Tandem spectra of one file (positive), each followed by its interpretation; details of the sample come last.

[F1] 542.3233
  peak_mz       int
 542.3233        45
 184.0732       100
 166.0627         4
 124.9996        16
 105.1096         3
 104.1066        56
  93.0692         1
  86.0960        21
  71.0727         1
lysophosphatidylcholine; LPC 20:5; C28H48NO7P; [M+H]+. Eluted at 710 s.
Assigned peaks: m/z 542.3233 precursor; m/z 184.0732 C5H15NO4P+; m/z 166.0627 C5H13NO3P+; m/z 124.9996 C2H6O4P+; m/z 104.1066 C5H14NO+; m/z 86.0960 C5H12N+

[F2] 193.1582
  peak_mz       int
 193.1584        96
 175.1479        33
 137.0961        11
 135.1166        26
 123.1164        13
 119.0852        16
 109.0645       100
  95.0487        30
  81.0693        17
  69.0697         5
Composition C13H21O+; not identified further. Eluted at 733 s.
Assigned peaks: m/z 193.1584 precursor; m/z 175.1479 C13H19+; m/z 137.0961 C9H13O+; m/z 135.1166 C10H15+; m/z 123.1164 C9H15+; m/z 119.0852 C9H11+; m/z 109.0645 C7H9O+; m/z 95.0487 C6H7O+; m/z 81.0693 C6H9+; m/z 69.0697 C5H9+

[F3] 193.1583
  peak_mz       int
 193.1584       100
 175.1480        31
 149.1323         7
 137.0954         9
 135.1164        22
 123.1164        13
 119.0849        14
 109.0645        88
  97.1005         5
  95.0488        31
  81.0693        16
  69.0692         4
Composition C13H21O+; not identified further. Eluted at 720 s.
Assigned peaks: m/z 193.1584 precursor; m/z 175.1480 C13H19+; m/z 149.1323 C11H17+; m/z 137.0954 C9H13O+; m/z 135.1164 C10H15+; m/z 123.1164 C9H15+; m/z 119.0849 C9H11+; m/z 109.0645 C7H9O+; m/z 97.1005 C7H13+; m/z 95.0488 C6H7O+; m/z 81.0693 C6H9+; m/z 69.0692 C5H9+
Possible structures for C13H20O [M+H]+ (probability): beta-ionone, CC(=O)C=CC1=C(C)CCCC1(C)C 0.11; pseudoionone, CC(=O)C=CC=C(C)CCC=C(C)C 0.06; something else 0.83

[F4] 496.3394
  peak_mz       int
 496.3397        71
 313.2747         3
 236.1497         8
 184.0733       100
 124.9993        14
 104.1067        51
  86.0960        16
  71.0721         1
LPC 16:0, C24H50NO7P, [M+H]+; lysophosphatidylcholine by its class-specific fragments. The spectrum gives chain length, not branching or attachment site. Eluted at 765 s.
Assigned peaks: m/z 496.3397 precursor; m/z 184.0733 C5H15NO4P+; m/z 124.9993 C2H6O4P+; m/z 104.1067 C5H14NO+; m/z 86.0960 C5H12N+

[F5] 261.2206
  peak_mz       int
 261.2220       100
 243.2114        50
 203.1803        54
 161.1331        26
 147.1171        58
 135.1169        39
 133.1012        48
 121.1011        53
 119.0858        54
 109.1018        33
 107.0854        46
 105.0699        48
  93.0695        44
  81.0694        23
Composition C18H29O+; not identified further. Eluted at 772 s.
Assigned peaks: m/z 261.2220 precursor; m/z 147.1171 C11H15+; m/z 135.1169 C10H15+; m/z 133.1012 C10H13+; m/z 121.1011 C9H13+; m/z 119.0858 C9H11+; m/z 109.1018 C8H13+; m/z 107.0854 C8H11+; m/z 105.0699 C8H9+; m/z 93.0695 C7H9+; m/z 81.0694 C6H9+

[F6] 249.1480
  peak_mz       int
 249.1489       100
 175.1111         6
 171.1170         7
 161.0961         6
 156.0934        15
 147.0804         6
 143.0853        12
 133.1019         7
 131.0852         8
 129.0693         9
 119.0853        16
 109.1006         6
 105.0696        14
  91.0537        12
Composition C15H21O3+; not identified further. Likely class: Pyrans. Eluted at 715 s.
Assigned peaks: m/z 249.1489 precursor; m/z 175.1111 C12H15O+; m/z 171.1170 C13H15+; m/z 161.0961 C11H13O+; m/z 156.0934 C12H12+•; m/z 147.0804 C10H11O+; m/z 143.0853 C11H11+; m/z 131.0852 C10H11+; m/z 129.0693 C10H9+; m/z 119.0853 C9H11+; m/z 109.1006 C8H13+; m/z 105.0696 C8H9+; m/z 91.0537 C7H7+

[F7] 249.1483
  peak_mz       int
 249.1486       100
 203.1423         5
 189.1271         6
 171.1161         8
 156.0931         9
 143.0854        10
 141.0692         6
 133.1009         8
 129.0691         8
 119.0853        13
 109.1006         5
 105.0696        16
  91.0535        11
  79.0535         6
Composition C15H21O3+; not identified further. Eluted at 712 s.
Assigned peaks: m/z 249.1486 precursor; m/z 203.1423 C14H19O+; m/z 189.1271 C13H17O+; m/z 171.1161 C13H15+; m/z 156.0931 C12H12+•; m/z 143.0854 C11H11+; m/z 133.1009 C10H13+; m/z 129.0691 C10H9+; m/z 119.0853 C9H11+; m/z 109.1006 C8H13+; m/z 105.0696 C8H9+; m/z 91.0535 C7H7+; m/z 79.0535 C6H7+

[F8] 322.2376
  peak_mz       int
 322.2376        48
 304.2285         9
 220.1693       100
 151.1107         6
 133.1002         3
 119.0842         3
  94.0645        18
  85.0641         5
Composition C19H32NO3+; not identified further. Eluted at 762 s.
Assigned peaks: m/z 322.2376 precursor; m/z 220.1693 C14H22NO+; m/z 151.1107 C10H15O+; m/z 94.0645 C6H8N+; m/z 85.0641 C5H9O+

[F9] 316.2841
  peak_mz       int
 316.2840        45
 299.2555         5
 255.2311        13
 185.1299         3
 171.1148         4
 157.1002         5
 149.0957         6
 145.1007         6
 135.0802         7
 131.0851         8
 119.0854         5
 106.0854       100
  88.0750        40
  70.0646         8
Composition C18H38NO3+; not identified further. Likely class: Fatty Acyls. Eluted at 763 s.
Assigned peaks: m/z 316.2840 precursor; m/z 255.2311 C16H31O2+; m/z 149.0957 C10H13O+; m/z 145.1007 C11H13+; m/z 135.0802 C9H11O+; m/z 131.0851 C10H11+; m/z 119.0854 C9H11+; m/z 106.0854 C4H12NO2+; m/z 88.0750 C4H10NO+; m/z 70.0646 C4H8N+

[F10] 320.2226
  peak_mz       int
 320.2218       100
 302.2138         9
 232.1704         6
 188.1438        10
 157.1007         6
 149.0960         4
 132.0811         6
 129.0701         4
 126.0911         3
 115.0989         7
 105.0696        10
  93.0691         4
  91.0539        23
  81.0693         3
Composition C19H30NO3+; not identified further. Eluted at 712 s.
Assigned peaks: m/z 320.2218 precursor; m/z 188.1438 C13H18N+; m/z 157.1007 C12H13+; m/z 149.0960 C10H13O+; m/z 132.0811 C9H10N+; m/z 129.0701 C10H9+; m/z 126.0911 C7H12NO+; m/z 105.0696 C8H9+; m/z 93.0691 C7H9+; m/z 91.0539 C7H7+; m/z 81.0693 C6H9+

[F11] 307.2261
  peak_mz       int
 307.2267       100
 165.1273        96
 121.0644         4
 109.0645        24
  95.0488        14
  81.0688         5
Composition C19H31O3+; not identified further. Eluted at 746 s.
Assigned peaks: m/z 307.2267 precursor; m/z 165.1273 C11H17O+; m/z 121.0644 C8H9O+; m/z 109.0645 C7H9O+; m/z 95.0488 C6H7O+; m/z 81.0688 C6H9+

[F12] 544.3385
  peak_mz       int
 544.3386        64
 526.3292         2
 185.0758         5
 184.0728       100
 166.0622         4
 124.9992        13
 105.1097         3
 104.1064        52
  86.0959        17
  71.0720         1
Fragments are those of a lysophosphatidylcholine. Mass fits LPC 20:4, C28H50NO7P, as [M+H]+. Eluted at 743 s.
Assigned peaks: m/z 544.3386 precursor; m/z 184.0728 C5H15NO4P+; m/z 124.9992 C2H6O4P+; m/z 104.1064 C5H14NO+; m/z 86.0959 C5H12N+

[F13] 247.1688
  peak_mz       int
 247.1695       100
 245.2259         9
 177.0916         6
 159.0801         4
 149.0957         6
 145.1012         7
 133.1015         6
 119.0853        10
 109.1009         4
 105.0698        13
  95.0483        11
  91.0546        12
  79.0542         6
Composition C16H23O2+; not identified further. Eluted at 731 s.
Assigned peaks: m/z 247.1695 precursor; m/z 159.0801 C11H11O+; m/z 149.0957 C10H13O+; m/z 145.1012 C11H13+; m/z 133.1015 C10H13+; m/z 119.0853 C9H11+; m/z 109.1009 C8H13+; m/z 105.0698 C8H9+; m/z 95.0483 C6H7O+; m/z 91.0546 C7H7+; m/z 79.0542 C6H7+

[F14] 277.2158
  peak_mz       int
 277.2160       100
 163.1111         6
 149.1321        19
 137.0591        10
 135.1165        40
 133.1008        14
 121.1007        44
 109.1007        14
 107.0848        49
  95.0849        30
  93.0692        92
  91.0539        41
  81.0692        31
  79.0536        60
Composition C18H29O2+; not identified further. Eluted at 721 s.
Assigned peaks: m/z 277.2160 precursor; m/z 163.1111 C11H15O+; m/z 149.1321 C11H17+; m/z 137.0591 C8H9O2+; m/z 135.1165 C10H15+; m/z 133.1008 C10H13+; m/z 121.1007 C9H13+; m/z 109.1007 C8H13+; m/z 107.0848 C8H11+; m/z 95.0849 C7H11+; m/z 93.0692 C7H9+; m/z 91.0539 C7H7+; m/z 81.0692 C6H9+; m/z 79.0536 C6H7+

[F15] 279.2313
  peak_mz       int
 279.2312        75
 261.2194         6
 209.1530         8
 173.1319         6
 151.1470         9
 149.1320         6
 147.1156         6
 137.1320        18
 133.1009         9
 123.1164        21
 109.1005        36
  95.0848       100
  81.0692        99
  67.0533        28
Composition C18H31O2+; not identified further. Eluted at 759 s.
Assigned peaks: m/z 279.2312 precursor; m/z 209.1530 C13H21O2+; m/z 151.1470 C11H19+; m/z 149.1320 C11H17+; m/z 147.1156 C11H15+; m/z 137.1320 C10H17+; m/z 133.1009 C10H13+; m/z 123.1164 C9H15+; m/z 109.1005 C8H13+; m/z 95.0848 C7H11+; m/z 81.0692 C6H9+; m/z 67.0533 C5H7+

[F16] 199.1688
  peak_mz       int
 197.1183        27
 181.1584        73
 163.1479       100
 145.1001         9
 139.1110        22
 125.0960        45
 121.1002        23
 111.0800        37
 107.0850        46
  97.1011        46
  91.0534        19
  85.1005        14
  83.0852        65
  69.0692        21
Composition C12H23O2+; not identified further. Likely class: Lactones. Eluted at 732 s.
Assigned peaks: m/z 181.1584 C12H21O+; m/z 163.1479 C12H19+; m/z 139.1110 C9H15O+; m/z 125.0960 C8H13O+; m/z 121.1002 C9H13+; m/z 111.0800 C7H11O+; m/z 107.0850 C8H11+; m/z 97.1011 C7H13+; m/z 91.0534 C7H7+; m/z 85.1005 C6H13+; m/z 83.0852 C6H11+; m/z 69.0692 C5H9+

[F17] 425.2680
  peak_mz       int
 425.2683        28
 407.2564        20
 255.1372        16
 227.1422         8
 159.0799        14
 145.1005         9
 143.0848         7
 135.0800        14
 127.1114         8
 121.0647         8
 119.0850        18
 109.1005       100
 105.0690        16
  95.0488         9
Composition C27H37O4+; not identified further. Eluted at 741 s.
Assigned peaks: m/z 425.2683 precursor; m/z 407.2564 C27H35O3+; m/z 255.1372 C17H19O2+; m/z 227.1422 C16H19O+; m/z 159.0799 C11H11O+; m/z 145.1005 C11H13+; m/z 143.0848 C11H11+; m/z 135.0800 C9H11O+; m/z 127.1114 C8H15O+; m/z 121.0647 C8H9O+; m/z 119.0850 C9H11+; m/z 109.1005 C8H13+; m/z 105.0690 C8H9+; m/z 95.0488 C6H7O+

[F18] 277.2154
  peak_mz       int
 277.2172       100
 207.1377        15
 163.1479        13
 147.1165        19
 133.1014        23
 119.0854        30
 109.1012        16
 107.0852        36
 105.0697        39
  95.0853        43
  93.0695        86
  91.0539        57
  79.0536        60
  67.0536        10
C18H28O2, [M+H]+: FA 18:4 or an isomer (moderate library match). Eluted at 735 s.
Assigned peaks: m/z 277.2172 precursor; m/z 163.1479 C12H19+; m/z 147.1165 C11H15+; m/z 133.1014 C10H13+; m/z 119.0854 C9H11+; m/z 109.1012 C8H13+; m/z 107.0852 C8H11+; m/z 105.0697 C8H9+; m/z 95.0853 C7H11+; m/z 93.0695 C7H9+; m/z 91.0539 C7H7+; m/z 79.0536 C6H7+; m/z 67.0536 C5H7+

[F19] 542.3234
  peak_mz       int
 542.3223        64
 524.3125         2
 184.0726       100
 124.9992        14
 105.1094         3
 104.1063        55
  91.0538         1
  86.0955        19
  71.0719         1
Lipid: LPC 20:5 (C28H48NO7P, [M+H]+). Double-bond position and branching are not determined. Eluted at 709 s.
Assigned peaks: m/z 542.3223 precursor; m/z 184.0726 C5H15NO4P+; m/z 124.9992 C2H6O4P+; m/z 104.1063 C5H14NO+; m/z 86.0955 C5H12N+

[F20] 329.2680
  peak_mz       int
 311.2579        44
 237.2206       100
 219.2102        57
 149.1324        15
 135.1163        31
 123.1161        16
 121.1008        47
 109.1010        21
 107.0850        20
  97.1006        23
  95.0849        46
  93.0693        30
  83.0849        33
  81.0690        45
Composition C19H37O4+; not identified further. Eluted at 758 s.
Assigned peaks: m/z 311.2579 C19H35O3+; m/z 237.2206 C16H29O+; m/z 219.2102 C16H27+; m/z 149.1324 C11H17+; m/z 135.1163 C10H15+; m/z 123.1161 C9H15+; m/z 121.1008 C9H13+; m/z 109.1010 C8H13+; m/z 107.0850 C8H11+; m/z 97.1006 C7H13+; m/z 95.0849 C7H11+; m/z 93.0693 C7H9+; m/z 83.0849 C6H11+; m/z 81.0690 C6H9+

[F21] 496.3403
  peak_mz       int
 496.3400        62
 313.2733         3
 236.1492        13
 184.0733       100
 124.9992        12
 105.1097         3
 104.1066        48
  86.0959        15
[M+H]+ of LPC 16:0, C24H50NO7P (rule-based lipid annotation). Eluted at 764 s.
Assigned peaks: m/z 496.3400 precursor; m/z 184.0733 C5H15NO4P+; m/z 124.9992 C2H6O4P+; m/z 104.1066 C5H14NO+; m/z 86.0959 C5H12N+

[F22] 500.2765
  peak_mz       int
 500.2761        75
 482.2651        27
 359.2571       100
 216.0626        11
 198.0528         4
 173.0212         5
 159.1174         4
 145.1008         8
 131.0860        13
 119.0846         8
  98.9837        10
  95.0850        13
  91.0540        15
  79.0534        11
[M+H]+ of LPE 20:5, C25H42NO7P (rule-based lipid annotation). Double-bond position and branching are not determined. Eluted at 705 s.
Assigned peaks: m/z 500.2761 precursor; m/z 482.2651 C25H41NO6P+; m/z 359.2571 C23H35O3+; m/z 216.0626 C5H15NO6P+; m/z 198.0528 C5H13NO5P+; m/z 173.0212 C3H10O6P+; m/z 145.1008 C11H13+; m/z 131.0860 C10H11+; m/z 119.0846 C9H11+; m/z 98.9837 H4O4P+; m/z 95.0850 C7H11+; m/z 91.0540 C7H7+; m/z 79.0534 C6H7+

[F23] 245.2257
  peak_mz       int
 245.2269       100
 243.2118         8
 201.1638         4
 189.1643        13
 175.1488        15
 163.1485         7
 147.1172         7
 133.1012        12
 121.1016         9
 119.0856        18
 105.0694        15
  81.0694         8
Composition C18H29+; not identified further. Eluted at 772 s.
Assigned peaks: m/z 245.2269 precursor; m/z 201.1638 C15H21+; m/z 163.1485 C12H19+; m/z 147.1172 C11H15+; m/z 133.1012 C10H13+; m/z 121.1016 C9H13+; m/z 119.0856 C9H11+; m/z 105.0694 C8H9+; m/z 81.0694 C6H9+

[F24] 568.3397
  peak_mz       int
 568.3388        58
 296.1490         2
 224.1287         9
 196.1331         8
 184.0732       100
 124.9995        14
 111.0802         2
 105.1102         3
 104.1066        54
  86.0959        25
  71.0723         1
Lipid: LPC 22:6 (C30H50NO7P, [M+H]+). The chain is known only by its carbons and double bonds. Eluted at 746 s.
Assigned peaks: m/z 568.3388 precursor; m/z 196.1331 C11H18NO2+; m/z 184.0732 C5H15NO4P+; m/z 124.9995 C2H6O4P+; m/z 104.1066 C5H14NO+; m/z 86.0959 C5H12N+

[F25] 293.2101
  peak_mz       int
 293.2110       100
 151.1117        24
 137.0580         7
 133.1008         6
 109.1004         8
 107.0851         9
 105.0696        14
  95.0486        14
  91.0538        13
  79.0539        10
Composition C18H29O3+; not identified further. Eluted at 726 s.
Assigned peaks: m/z 293.2110 precursor; m/z 151.1117 C10H15O+; m/z 133.1008 C10H13+; m/z 109.1004 C8H13+; m/z 107.0851 C8H11+; m/z 105.0696 C8H9+; m/z 95.0486 C6H7O+; m/z 91.0538 C7H7+; m/z 79.0539 C6H7+
Possible structures for C18H28O3 [M+H]+ (probability): CCC1CCC2(CC1)OOC1(O2)C2CC3CC(C2)CC1C3 0.24; CC1(C)CCC2(CC1)OOC1(O2)C2CC3CC(C2)CC1C3 0.05; Mueggelone, CCC=CCC1OC1C=CC1CCCCCCCC(=O)O1 0.04; something else 0.67

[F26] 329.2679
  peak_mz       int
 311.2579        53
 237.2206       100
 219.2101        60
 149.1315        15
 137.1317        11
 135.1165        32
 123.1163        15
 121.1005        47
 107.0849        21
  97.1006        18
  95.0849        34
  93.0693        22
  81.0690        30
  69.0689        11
Likely formula C19H36O4 ([M+H]+, ion C19H37O4+). Eluted at 759 s.
Assigned peaks: m/z 311.2579 C19H35O3+; m/z 237.2206 C16H29O+; m/z 219.2101 C16H27+; m/z 149.1315 C11H17+; m/z 137.1317 C10H17+; m/z 135.1165 C10H15+; m/z 123.1163 C9H15+; m/z 121.1005 C9H13+; m/z 107.0849 C8H11+; m/z 97.1006 C7H13+; m/z 95.0849 C7H11+; m/z 93.0693 C7H9+; m/z 81.0690 C6H9+; m/z 69.0689 C5H9+

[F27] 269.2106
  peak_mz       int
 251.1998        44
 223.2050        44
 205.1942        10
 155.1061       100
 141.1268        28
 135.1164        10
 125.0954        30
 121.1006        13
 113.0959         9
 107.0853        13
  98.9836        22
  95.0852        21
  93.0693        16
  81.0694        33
Composition C16H29O3+; not identified further. Eluted at 737 s.
Assigned peaks: m/z 251.1998 C16H27O2+; m/z 223.2050 C15H27O+; m/z 205.1942 C15H25+; m/z 155.1061 C9H15O2+; m/z 141.1268 C9H17O+; m/z 135.1164 C10H15+; m/z 125.0954 C8H13O+; m/z 121.1006 C9H13+; m/z 113.0959 C7H13O+; m/z 107.0853 C8H11+; m/z 95.0852 C7H11+; m/z 93.0693 C7H9+; m/z 81.0694 C6H9+

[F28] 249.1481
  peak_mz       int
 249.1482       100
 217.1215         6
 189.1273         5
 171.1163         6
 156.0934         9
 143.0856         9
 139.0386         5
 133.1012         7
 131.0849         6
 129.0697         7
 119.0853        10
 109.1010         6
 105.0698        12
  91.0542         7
Composition C15H21O3+; not identified further. Eluted at 713 s.
Assigned peaks: m/z 249.1482 precursor; m/z 217.1215 C14H17O2+; m/z 189.1273 C13H17O+; m/z 171.1163 C13H15+; m/z 156.0934 C12H12+•; m/z 143.0856 C11H11+; m/z 139.0386 C7H7O3+; m/z 133.1012 C10H13+; m/z 131.0849 C10H11+; m/z 129.0697 C10H9+; m/z 119.0853 C9H11+; m/z 109.1010 C8H13+; m/z 105.0698 C8H9+; m/z 91.0542 C7H7+

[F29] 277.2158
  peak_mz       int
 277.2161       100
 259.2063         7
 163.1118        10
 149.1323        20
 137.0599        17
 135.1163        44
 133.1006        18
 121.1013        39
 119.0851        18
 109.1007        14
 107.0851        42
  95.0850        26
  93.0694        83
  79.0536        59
Composition C18H29O2+; not identified further. Likely class: Fatty Acyls. Eluted at 720 s.
Assigned peaks: m/z 277.2161 precursor; m/z 163.1118 C11H15O+; m/z 149.1323 C11H17+; m/z 137.0599 C8H9O2+; m/z 135.1163 C10H15+; m/z 133.1006 C10H13+; m/z 121.1013 C9H13+; m/z 119.0851 C9H11+; m/z 109.1007 C8H13+; m/z 107.0851 C8H11+; m/z 95.0850 C7H11+; m/z 93.0694 C7H9+; m/z 79.0536 C6H7+

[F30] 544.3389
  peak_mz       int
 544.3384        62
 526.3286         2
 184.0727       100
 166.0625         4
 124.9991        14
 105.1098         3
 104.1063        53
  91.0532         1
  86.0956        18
[M+H]+ of LPC 20:4, C28H50NO7P (rule-based lipid annotation). Eluted at 742 s.
Assigned peaks: m/z 544.3384 precursor; m/z 184.0727 C5H15NO4P+; m/z 124.9991 C2H6O4P+; m/z 104.1063 C5H14NO+; m/z 86.0956 C5H12N+

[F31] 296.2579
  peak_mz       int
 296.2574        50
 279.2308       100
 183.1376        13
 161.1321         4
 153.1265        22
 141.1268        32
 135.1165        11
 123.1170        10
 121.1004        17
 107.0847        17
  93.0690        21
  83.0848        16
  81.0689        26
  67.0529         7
Composition C18H34NO2+; not identified further. Eluted at 761 s.
Assigned peaks: m/z 296.2574 precursor; m/z 279.2308 C18H31O2+; m/z 183.1376 C11H19O2+; m/z 161.1321 C12H17+; m/z 153.1265 C10H17O+; m/z 141.1268 C9H17O+; m/z 135.1165 C10H15+; m/z 123.1170 C9H15+; m/z 121.1004 C9H13+; m/z 107.0847 C8H11+; m/z 93.0690 C7H9+; m/z 83.0848 C6H11+; m/z 81.0689 C6H9+

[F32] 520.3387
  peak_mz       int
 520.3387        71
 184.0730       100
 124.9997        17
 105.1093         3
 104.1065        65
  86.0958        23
[M+H]+ of LPC 18:2, C26H50NO7P (rule-based lipid annotation). Eluted at 745 s.
Assigned peaks: m/z 520.3387 precursor; m/z 184.0730 C5H15NO4P+; m/z 124.9997 C2H6O4P+; m/z 104.1065 C5H14NO+; m/z 86.0958 C5H12N+

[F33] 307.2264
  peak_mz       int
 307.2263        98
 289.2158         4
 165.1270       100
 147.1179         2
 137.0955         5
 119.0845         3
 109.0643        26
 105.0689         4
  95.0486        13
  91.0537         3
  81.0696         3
Composition C19H31O3+; not identified further. Eluted at 747 s.
Assigned peaks: m/z 307.2263 precursor; m/z 165.1270 C11H17O+; m/z 137.0955 C9H13O+; m/z 109.0643 C7H9O+; m/z 95.0486 C6H7O+

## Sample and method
Organism: Dichothrix
Mass spectrometer: impact II
Preparation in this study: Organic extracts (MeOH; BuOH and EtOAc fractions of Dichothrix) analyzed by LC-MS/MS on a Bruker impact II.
Sample metadata: extract: ethyl acetate
Dataset: Sea Urchin Feeding studies
MassIVE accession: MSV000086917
